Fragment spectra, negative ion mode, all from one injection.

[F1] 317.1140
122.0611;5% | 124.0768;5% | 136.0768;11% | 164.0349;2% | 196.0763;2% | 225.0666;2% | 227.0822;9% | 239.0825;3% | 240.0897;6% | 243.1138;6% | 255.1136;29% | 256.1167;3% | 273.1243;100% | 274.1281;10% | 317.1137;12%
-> Ion C16H17N2O5-, likely [M-H]- of C16H18N2O5; structure open. Confidence 0.95. Collision energy 27.5.
Peak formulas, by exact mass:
317.1137: C16H17N2O5- precursor
273.1243: C15H17N2O3- (CO2 lost)
255.1136: C15H15N2O2- (CH2O3 lost)
243.1138: C14H15N2O2- (C2H2O3 lost)
227.0822: C13H11N2O2- (C3H6O3 lost)
136.0768: C8H10NO-
124.0768: C7H10NO-
122.0611: C7H8NO-

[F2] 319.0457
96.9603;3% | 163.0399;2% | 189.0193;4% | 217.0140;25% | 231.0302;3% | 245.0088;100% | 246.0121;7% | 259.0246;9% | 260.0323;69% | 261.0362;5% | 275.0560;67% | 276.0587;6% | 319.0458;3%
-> Composition C15H11O8-; not identified further. Confidence 0.97. Collision energy 27.5.
Peak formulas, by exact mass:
319.0458: C15H11O8- precursor
275.0560: C14H11O6- (CO2 lost)
260.0323: C13H8O6-•
259.0246: C13H7O6- (C2H4O2 lost)

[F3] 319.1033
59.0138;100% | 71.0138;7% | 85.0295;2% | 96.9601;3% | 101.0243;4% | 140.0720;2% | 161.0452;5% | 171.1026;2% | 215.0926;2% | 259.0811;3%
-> Composition C13H19O9-; not identified further. Confidence 1.00. Collision energy 27.5.
Peak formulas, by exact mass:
161.0452: C6H9O5-
101.0243: C4H5O3-
71.0138: C3H3O2-
59.0138: C2H3O2-
Candidates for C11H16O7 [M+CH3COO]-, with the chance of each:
10% beta-Furfuryl-beta-glucoside, OCC1OC(OCc2ccoc2)C(O)C(O)C1O
90% something else

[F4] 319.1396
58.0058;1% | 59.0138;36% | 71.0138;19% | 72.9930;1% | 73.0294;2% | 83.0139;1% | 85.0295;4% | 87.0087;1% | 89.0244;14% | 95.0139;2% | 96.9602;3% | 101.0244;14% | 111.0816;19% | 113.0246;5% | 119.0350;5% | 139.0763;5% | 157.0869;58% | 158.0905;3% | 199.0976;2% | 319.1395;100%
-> Ion C14H23O8-, likely [M-H]- of C14H24O8; structure open. Confidence 0.99. Collision energy 27.5.
Peak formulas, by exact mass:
319.1395: C14H23O8- precursor
157.0869: C8H13O3-
139.0763: C8H11O2-
119.0350: C4H7O4-
113.0246: C5H5O3-
111.0816: C7H11O-
101.0244: C4H5O3-
89.0244: C3H5O3-
85.0295: C4H5O2-
73.0294: C3H5O2-
71.0138: C3H3O2-
59.0138: C2H3O2-
Candidates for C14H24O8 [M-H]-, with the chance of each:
9% O=C(O)C(OC1OC(CO)C(O)C(O)C1O)C1CCCCC1 (in silico)
3% C=CCCCCC(OC1OC(CO)C(O)C(O)C1O)C(=O)O (in silico)
88% something else

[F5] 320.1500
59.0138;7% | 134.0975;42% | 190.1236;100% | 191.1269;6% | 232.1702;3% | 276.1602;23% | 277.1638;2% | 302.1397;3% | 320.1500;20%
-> Ion C17H22NO5-, likely [M-H]- of C17H23NO5; structure open. Likely class: Carboxylic acids and derivatives. Confidence 0.99. Collision energy 27.5.
Peak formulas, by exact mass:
320.1500: C17H22NO5- precursor
276.1602: C16H22NO3- (CO2 lost)
190.1236: C12H16NO-
134.0975: C9H12N-
59.0138: C2H3O2-

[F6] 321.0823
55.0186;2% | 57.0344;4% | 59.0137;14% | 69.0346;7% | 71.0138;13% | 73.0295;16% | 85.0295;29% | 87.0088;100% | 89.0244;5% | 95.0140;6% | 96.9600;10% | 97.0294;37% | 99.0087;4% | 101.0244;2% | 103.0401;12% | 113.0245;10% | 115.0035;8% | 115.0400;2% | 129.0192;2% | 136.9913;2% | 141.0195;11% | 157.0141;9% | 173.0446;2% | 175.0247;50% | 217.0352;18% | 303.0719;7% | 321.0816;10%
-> Ion C12H17O10-, likely [M-H]- of C12H18O10; structure open. Confidence 0.98. Collision energy 27.5.
Peak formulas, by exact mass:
321.0816: C12H17O10- precursor
303.0719: C12H15O9- (H2O lost)
217.0352: C8H9O7-
175.0247: C6H7O6-
157.0141: C6H5O5-
141.0195: C6H5O4-
115.0035: C4H3O4-
113.0245: C5H5O3-
103.0401: C4H7O3-
99.0087: C4H3O3-
97.0294: C5H5O2-
95.0140: C5H3O2-
89.0244: C3H5O3-
87.0088: C3H3O3-
85.0295: C4H5O2-
73.0295: C3H5O2-
71.0138: C3H3O2-
69.0346: C4H5O-
59.0137: C2H3O2-
57.0344: C3H5O-
Candidates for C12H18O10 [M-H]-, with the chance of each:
18% Lepidimoic acid, CC1OC(O)C(OC2OC(C(=O)O)=CC(O)C2O)C(O)C1O
6% CC(O)C(O)C(O)C(C=O)OC1OC(C(=O)O)=CC(O)C1O
6% CC(O)C1OC(O)C(OC2OC(C(=O)O)=CC(O)C2O)C1O
3% O=C1OC(C(O)CO)C(O)=C1OC1OC(CO)C(O)CC1O
67% something else

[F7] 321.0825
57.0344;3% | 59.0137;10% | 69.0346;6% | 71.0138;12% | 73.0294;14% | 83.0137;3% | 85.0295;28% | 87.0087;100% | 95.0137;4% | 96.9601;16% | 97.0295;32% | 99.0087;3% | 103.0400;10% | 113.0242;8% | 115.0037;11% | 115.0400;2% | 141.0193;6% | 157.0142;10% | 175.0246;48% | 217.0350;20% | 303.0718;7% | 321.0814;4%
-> Ion C12H17O10-, likely [M-H]- of C12H18O10; structure open. Confidence 0.99. Collision energy 27.5.
Peak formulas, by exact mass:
321.0814: C12H17O10- precursor
303.0718: C12H15O9- (H2O lost)
217.0350: C8H9O7-
175.0246: C6H7O6-
157.0142: C6H5O5-
141.0193: C6H5O4-
115.0037: C4H3O4-
113.0242: C5H5O3-
103.0400: C4H7O3-
97.0295: C5H5O2-
95.0137: C5H3O2-
87.0087: C3H3O3-
85.0295: C4H5O2-
73.0294: C3H5O2-
71.0138: C3H3O2-
69.0346: C4H5O-
59.0137: C2H3O2-
Candidates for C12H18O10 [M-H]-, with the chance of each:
18% Lepidimoic acid, CC1OC(O)C(OC2OC(C(=O)O)=CC(O)C2O)C(O)C1O
6% CC(O)C(O)C(O)C(C=O)OC1OC(C(=O)O)=CC(O)C1O
6% CC(O)C1OC(O)C(OC2OC(C(=O)O)=CC(O)C2O)C1O
3% O=C1OC(C(O)CO)C(O)=C1OC1OC(CO)C(O)CC1O
67% something else

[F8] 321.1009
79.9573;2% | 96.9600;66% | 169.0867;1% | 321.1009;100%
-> Ion C13H21O7S-, likely [M-H]- of C13H22O7S; structure open. Confidence 0.96. Collision energy 27.5.
Peak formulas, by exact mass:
321.1009: C13H21O7S- precursor
96.9600: HO4S-

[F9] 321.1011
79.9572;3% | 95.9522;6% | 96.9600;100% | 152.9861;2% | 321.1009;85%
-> Ion C13H21O7S-, likely [M-H]- of C13H22O7S; structure open. Confidence 0.96. Collision energy 27.5.
Peak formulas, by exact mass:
321.1009: C13H21O7S- precursor
96.9600: HO4S-

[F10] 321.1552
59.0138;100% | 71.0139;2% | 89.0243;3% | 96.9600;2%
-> Ion C14H25O8-, likely [M-H]- of C14H26O8; structure open. Confidence 0.72. Collision energy 27.5.
Peak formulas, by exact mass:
59.0138: C2H3O2-

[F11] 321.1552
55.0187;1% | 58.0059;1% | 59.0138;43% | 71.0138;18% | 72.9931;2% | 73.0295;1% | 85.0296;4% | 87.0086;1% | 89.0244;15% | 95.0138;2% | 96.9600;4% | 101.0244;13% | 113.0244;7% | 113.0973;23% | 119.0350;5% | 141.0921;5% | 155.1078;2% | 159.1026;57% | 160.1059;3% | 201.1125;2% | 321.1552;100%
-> Ion C14H25O8-, likely [M-H]- of C14H26O8; structure open. Likely class: Fatty Acyls. Confidence 0.99. Collision energy 27.5.
Peak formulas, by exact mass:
321.1552: C14H25O8- precursor
159.1026: C8H15O3-
141.0921: C8H13O2-
119.0350: C4H7O4-
113.0973: C7H13O-
113.0244: C5H5O3-
101.0244: C4H5O3-
89.0244: C3H5O3-
85.0296: C4H5O2-
71.0138: C3H3O2-
59.0138: C2H3O2-
Candidates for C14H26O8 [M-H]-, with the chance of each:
16% CCCCCCC(OC1OC(CO)C(O)C(O)C1O)C(=O)O (in silico)
84% something else

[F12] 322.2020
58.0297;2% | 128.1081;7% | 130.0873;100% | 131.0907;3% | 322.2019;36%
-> Ion C18H28NO4-, likely [M-H]- of C18H29NO4; structure open. Likely class: Carboxylic acids and derivatives. Confidence 0.98. Collision energy 27.5.
Peak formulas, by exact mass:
322.2019: C18H28NO4- precursor
130.0873: C6H12NO2-
128.1081: C7H14NO-
Candidates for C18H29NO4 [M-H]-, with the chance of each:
30% JA-L-Ile, CCC=CCC1C(=O)CCC1CC(=O)NC(C(=O)O)C(C)CC
13% CCC=CCC1C(=O)CCC1CC(=O)NC(CC(C)C)C(=O)O
57% something else

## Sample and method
Source given for the study: Camellia sinensis
Mass spectrometer: Q Exactive
Title: Reference metabolome of Camellia sinensis, several tissues, redundant spectra removed
